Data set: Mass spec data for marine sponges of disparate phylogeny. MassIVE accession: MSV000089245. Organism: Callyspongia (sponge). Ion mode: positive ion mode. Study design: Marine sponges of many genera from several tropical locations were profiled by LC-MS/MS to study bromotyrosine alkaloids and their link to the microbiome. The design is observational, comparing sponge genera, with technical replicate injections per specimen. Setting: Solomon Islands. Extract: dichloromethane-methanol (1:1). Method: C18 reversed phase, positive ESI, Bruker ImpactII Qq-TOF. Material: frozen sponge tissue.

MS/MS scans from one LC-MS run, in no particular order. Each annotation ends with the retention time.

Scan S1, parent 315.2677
67.0552  1; 79.0542  2 <C6H7+>; 81.0700  4 <C6H9+>; 91.0546  2; 93.0698  3 <C7H9+>
95.0856  3 <C7H11+>; 105.0695  3 <C8H9+>; 107.0854  4 <C8H11+>; 109.0647  13 <C7H9O+>; 109.1008  1
110.0683  1; 119.0852  2 <C9H11+>; 121.1013  2; 122.0720  1; 123.0800  17 <C8H11O+>
124.0842  1; 131.0846  1; 133.1010  2; 135.0802  9 <C9H11O+>; 145.1005  1
149.0953  5 <C10H13O+>; 161.0958  2; 179.1424  57 <C12H19O+>; 180.1461  7; 193.1585  1
259.2051  3 <C18H27O+ (loss of C4H8)>; 313.3296  1; 315.2675  100 <precursor>
ID: The ion is C22H35O+. (p = 0.92). tR 16.7 min.
Candidates for C22H34O [M+H]+, with the chance of each: CCCCCC1=CC2=C(C(C)C1)C1C=C(C)CCC1C(C)(C)O2, p=0.11; CC(C)=CCCC(C)=CCC1CC(CC=C(C)C)C(C)=CC1=O, p=0.11; something else, p=0.78

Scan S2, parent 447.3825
67.0548  4 <C5H7+>; 79.0545  6 <C6H7+>; 81.0700  14 <C6H9+>; 83.0856  5 <C6H11+>; 87.0554  18
91.0541  9 <C7H7+>; 93.0697  13 <C7H9+>; 95.0854  17 <C7H11+>; 97.1013  3 <C7H13+>; 103.0390  20 <C4H7O3+>
105.0699  20 <C8H9+>; 107.0855  10 <C8H11+>; 109.1008  10 <C8H13+>; 117.0694  4 <C9H9+>; 119.0854  12 <C9H11+>
121.1008  8 <C9H13+>; 123.1166  3 <C9H15+>; 131.0855  8 <C10H11+>; 133.1007  11 <C10H13+>; 135.1165  6 <C10H15+>
145.1010  7 <C11H13+>; 147.1165  5 <C11H15+>; 355.3356  50 <C26H43+ (loss of C3H8O3)>; 356.3388  12; 357.3502  6 <C26H45+ (loss of C3H6O3)>
373.3462  56 <C26H45O+ (loss of C3H6O2)>; 374.3499  13; 447.3829  100 <precursor>
ID: The ion is C29H51O3+. Another ion of the same compound would help confirm this. (p = 0.90). tR 16.9 min.

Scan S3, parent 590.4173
81.0700  7 <C6H9+>; 83.0856  4 <C6H11+>; 91.0539  3; 95.0852  11 <C7H11+>; 97.0650  3
97.1012  4 <C7H13+>; 98.9839  6 <H4O4P+>; 107.0852  4; 109.1006  5 <C8H13+>; 119.0851  4 <C9H11+>
121.1010  5 <C9H13+>; 123.1165  3; 129.0542  16 <C6H9O3+>; 133.1011  6 <C10H13+>; 147.1165  3
161.1318  3; 173.0208  3; 216.0624  7 <C5H15NO6P+>; 357.3505  5 <C26H45+>; 375.3611  3
418.4036  8 <C28H52NO+>; 419.4085  3; 449.3981  98 <C29H53O3+>; 450.4015  30; 451.4102  7
572.4077  19 <C31H59NO6P+ (loss of H2O)>; 573.4094  7; 590.4172  100 <precursor>
ID: Likely formula C31H60NO7P ([M+H]+, ion C31H61NO7P+). (p = 0.94). tR 16.4 min.

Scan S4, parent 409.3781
81.0695  1; 87.0552  100 <C3H7N2O+>; 88.0586  3; 95.0851  2; 98.9842  1
105.0697  9 <C8H9+>; 109.1012  2; 122.0959  4 <C8H12N+>; 133.1014  2; 155.0097  3
409.3784  79 <precursor>
ID: The ion is best explained as C25H49N2O2+. tR 15.8 min.

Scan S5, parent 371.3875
69.0700  18 <C5H9+>; 71.0856  11 <C5H11+>; 81.0695  5 <C6H9+>; 83.0856  50 <C6H11+>; 85.1011  17 <C6H13+>
95.0852  5 <C7H11+>; 97.1011  100 <C7H13+>; 98.1039  8; 99.1171  10 <C7H15+>; 105.0696  10
111.1165  87 <C8H15+>; 112.1198  7; 113.1323  13 <C8H17+>; 125.1322  55 <C9H17+>; 126.1352  4
127.1475  11 <C9H19+>; 139.1473  24 <C10H19+>; 141.1634  8 <C10H21+>; 144.0809  5; 153.1634  18 <C11H21+>
155.1782  8 <C11H23+>; 167.1790  16 <C12H23+>; 181.1944  11 <C13H25+>; 195.2100  6 <C14H27+>; 209.2258  5
223.2407  4; 335.3672  6 <C24H47+ (loss of 2 H2O)>
ID: Likely formula C24H50O2 ([M+H]+, ion C24H51O2+). Likely class: Fatty Acyls. (p = 0.97). tR 16.7 min.
Candidates for C24H50O2 [M+H]+, with the chance of each: 1,24-Tetracosanediol, OCCCCCCCCCCCCCCCCCCCCCCCCO, p=0.07; tetracosane-1,14-diol, CCCCCCCCCCC(O)CCCCCCCCCCCCCO, p=0.06; tetracosane-1,15-diol, CCCCCCCCCC(O)CCCCCCCCCCCCCCO, p=0.04; tetracosane-1,12-diol, CCCCCCCCCCCCC(O)CCCCCCCCCCCO, p=0.04; tetracosane-1,19-diol, CCCCCC(O)CCCCCCCCCCCCCCCCCCO, p=0.03; something else, p=0.76

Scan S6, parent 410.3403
81.0698  11 <C6H9+>; 83.0849  4 <C6H11+>; 95.0851  15 <C7H11+>; 105.0695  81 <C8H9+>; 106.0731  8
107.0851  4 <C8H11+>; 109.1010  17 <C8H13+>; 121.1005  5 <C9H13+>; 122.0959  37 <C8H12N+>; 123.0992  3
123.1164  10 <C9H15+>; 137.1320  5 <C10H17+>; 144.0800  9 <C10H10N+>; 148.0754  12 <C9H10NO+>; 204.1375  5 <C13H18NO+>
218.1530  6 <C14H20NO+>; 246.1841  4 <C16H24NO+>; 260.2004  9 <C17H26NO+>; 274.2153  10 <C18H28NO+>; 286.2159  7 <C19H28NO+>
300.2311  9 <C20H30NO+>; 302.2468  4 <C20H32NO+>; 314.2472  5 <C21H32NO+ (loss of C7H12)>; 328.2627  7 <C22H34NO+ (loss of C6H10)>; 342.2779  8 <C23H36NO+ (loss of C5H8)>
354.2784  7 <C24H36NO+ (loss of C4H8)>; 394.4026  5; 410.3408  100 <precursor>
ID: Likely formula C28H43NO ([M+H]+, ion C28H44NO+). (p = 0.94). tR 15.6 min.

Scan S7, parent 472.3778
95.0859  3 <C7H11+>; 97.1012  2; 122.0596  19 <C7H8NO+>; 124.0745  2; 132.0805  3
148.0758  3 <C9H10NO+>; 159.0911  8; 160.0751  18 <C10H10NO+>; 177.1017  6; 272.1989  2
397.3339  3; 412.3567  73 <C28H46NO+ (loss of C2H4O2)>; 413.3605  19; 414.3648  4; 454.3678  6 <C30H48NO2+ (loss of H2O)>
455.3679  2; 472.3784  100 <precursor>
ID: Formula only (level 4): C30H49NO3, [M+H]+. tR 16.9 min.

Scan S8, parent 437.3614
81.0698  10 <C6H9+>; 83.0852  4; 93.0700  5 <C7H9+>; 95.0854  10 <C7H11+>; 99.0806  8 <C6H11O+>
105.0696  5 <C8H9+>; 107.0852  7 <C8H11+>; 109.0645  10 <C7H9O+>; 109.1010  7 <C8H13+>; 119.0857  5 <C9H11+>
121.1011  5 <C9H13+>; 123.1167  4; 133.1009  4; 144.0800  7; 165.1265  28 <C11H17O+>
166.1311  3; 179.1428  3; 184.0728  5; 293.2844  7 <C20H37O+>; 373.3454  13 <C26H45O+ (loss of CH2O2 + H2O)>
391.3570  4; 401.3410  68 <C27H45O2+ (loss of 2 H2O)>; 402.3446  22; 403.3487  4; 419.3512  100 <C27H47O3+ (loss of H2O)>
420.3551  32; 421.3568  5; 437.3575  8 <precursor>
ID: Likely formula C27H48O4 ([M+H]+, ion C27H49O4+). (p = 0.91). tR 15.8 min.

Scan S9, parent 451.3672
69.0700  2; 79.0543  3; 81.0697  6 <C6H9+>; 83.0855  2; 91.0545  3
93.0698  3; 95.0854  9 <C7H11+>; 97.1015  2; 103.0388  17; 105.0698  3
107.0855  4 <C8H11+>; 109.1006  7 <C8H13+>; 117.0695  2; 119.0847  3; 121.1010  2
123.1169  4; 133.1007  2; 135.1161  2; 143.0720  2; 144.0801  100 <C10H10N+>
145.0837  10; 161.1064  11 <C10H13N2+>; 327.3042  11 <C24H39+>; 345.3152  10 <C24H41O+>; 419.3521  14
420.3555  3; 449.3544  3; 451.3678  73 <precursor>
ID: Likely formula C30H46N2O ([M+H]+, ion C30H47N2O+). (p = 0.86). tR 15.8 min.

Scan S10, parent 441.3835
71.0854  2; 81.0704  1; 85.1008  2; 95.0856  1; 97.1009  1
105.0701  1; 109.1008  2; 117.0699  1; 132.0803  1; 143.0726  1
144.0803  100 <C10H10N+>; 145.0836  11; 159.0912  3; 160.0757  5 <C10H10NO+>; 161.1070  14 <C10H13N2+>
162.1100  2; 177.1009  2; 298.3095  2; 424.3575  1; 425.3538  1
439.3680  10; 441.3835  59 <precursor>
ID: Likely formula C29H48N2O ([M+H]+, ion C29H49N2O+). (p = 0.98). tR 16.6 min.
Candidates for C29H48N2O [M+H]+, with the chance of each: n-nonadecanoyltryptamine, CCCCCCCCCCCCCCCCCCC(=O)NCCc1c[nH]c2ccccc12, p=0.30; something else, p=0.70

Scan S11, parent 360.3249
71.0853  1; 79.0538  2; 85.1005  1; 95.0855  2 <C7H11+>; 103.0538  4 <C8H7+>
105.0695  100 <C8H9+>; 106.0728  9; 122.0961  15 <C8H12N+>; 123.0993  1; 256.2630  2 <C16H34NO+>
360.3250  89 <precursor>
ID: Level 2: C16 0 N-Acyl 2-phenylethylamine | C24H41NO | [M+H]+ | CCCCCCCCCCCCCCCC(=O)NCCc1ccccc1 Chain isomers are possible. tR 16.2 min.

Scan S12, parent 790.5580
86.0962  3; 104.1065  2; 124.9992  3; 184.0726  100 <C5H15NO4P+>; 184.1752  1
185.0757  7; 186.0773  1; 790.5586  23 <precursor>
ID: Likely formula C42H80NO10P ([M+H]+, ion C42H81NO10P+). (p = 0.94). tR 15.7 min.

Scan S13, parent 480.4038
81.0698  12 <C6H9+>; 91.0540  10 <C7H7+>; 93.0697  7 <C7H9+>; 95.0856  14 <C7H11+>; 103.0386  100 <C4H7O3+>
104.1065  12; 105.0698  12 <C8H9+>; 107.0856  7 <C8H11+>; 117.0696  7 <C9H9+>; 119.0850  9 <C9H11+>
121.1010  6 <C9H13+>; 129.0696  8 <C10H9+>; 131.0851  16 <C10H11+>; 133.1010  6 <C10H13+>; 143.0848  7 <C11H11+>
145.1003  13 <C11H13+>; 171.1154  6 <C13H15+>; 184.0725  8; 201.1632  6 <C15H21+>; 353.3196  55 <C26H41+>
354.3223  19; 355.3329  8 <C26H43+>; 371.3299  21 <C26H43O+>; 372.3338  6; 445.3671  43 <C29H49O3+ (loss of H2O + NH3)>
446.3698  12
ID: Likely formula C29H50O4 ([M+NH4]+, ion C29H54NO4+). (p = 0.92). tR 16.0 min.

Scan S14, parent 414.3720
97.1009  3 <C7H13+>; 105.0697  68 <C8H9+>; 106.0727  6; 122.0960  14 <C8H12N+>; 148.0752  8 <C9H10NO+>
184.0738  3; 218.1537  3; 414.3723  100 <precursor>
ID: Likely formula C28H47NO ([M+H]+, ion C28H48NO+). (p = 0.95). tR 17.0 min.

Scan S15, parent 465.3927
81.0700  8 <C6H9+>; 93.0697  4 <C7H9+>; 95.0851  11 <C7H11+>; 99.0804  7 <C6H11O+>; 105.0702  6 <C8H9+>
109.0652  11 <C7H9O+>; 109.1007  8 <C8H13+>; 119.0851  5 <C9H11+>; 121.1007  5 <C9H13+>; 123.1165  4 <C9H15+>
165.1267  25 <C11H17O+>; 166.1301  4; 177.1268  3; 321.3151  5 <C22H41O+>; 401.3776  13 <C28H49O+ (loss of CH2O2 + H2O)>
419.3875  4 <C28H51O2+ (loss of CH2O2)>; 429.3724  69 <C29H49O2+ (loss of 2 H2O)>; 430.3755  21; 431.3795  4; 447.3828  100 <C29H51O3+ (loss of H2O)>
448.3864  29; 449.3890  6; 462.3634  8; 463.3649  5; 465.3918  7 <precursor>
ID: The ion is C29H53O4+. (p = 0.95). tR 16.8 min.

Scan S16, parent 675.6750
69.0700  2; 81.0699  3; 83.0855  5 <C6H11+>; 95.0854  5 <C7H11+>; 97.0647  2
97.1010  8 <C7H13+>; 100.0755  4; 109.1010  4 <C8H13+>; 111.0802  3; 111.1166  6 <C8H15+>
114.0910  5 <C6H12NO+>; 121.1008  4; 123.1164  3; 125.0957  3; 125.1320  2
128.1066  4 <C7H14NO+>; 135.1164  5 <C10H15+>; 139.1113  2; 142.1221  3; 149.1320  4 <C11H17+>
156.1379  2; 163.1476  3; 303.3042  7 <C22H39+>; 321.3148  11 <C22H41O+>; 322.3186  3
338.3418  100 <C22H44NO+>; 339.3444  46; 340.3476  5
ID: The ion is C44H87N2O2+. Likely class: Fatty Acyls. (p = 0.99). tR 16.8 min.

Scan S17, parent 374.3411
103.0539  4; 105.0698  100 <C8H9+>; 106.0733  10; 122.0958  15 <C8H12N+>; 374.3415  94 <precursor>
ID: Likely formula C25H43NO ([M+H]+, ion C25H44NO+). (p = 1.00). tR 16.6 min.
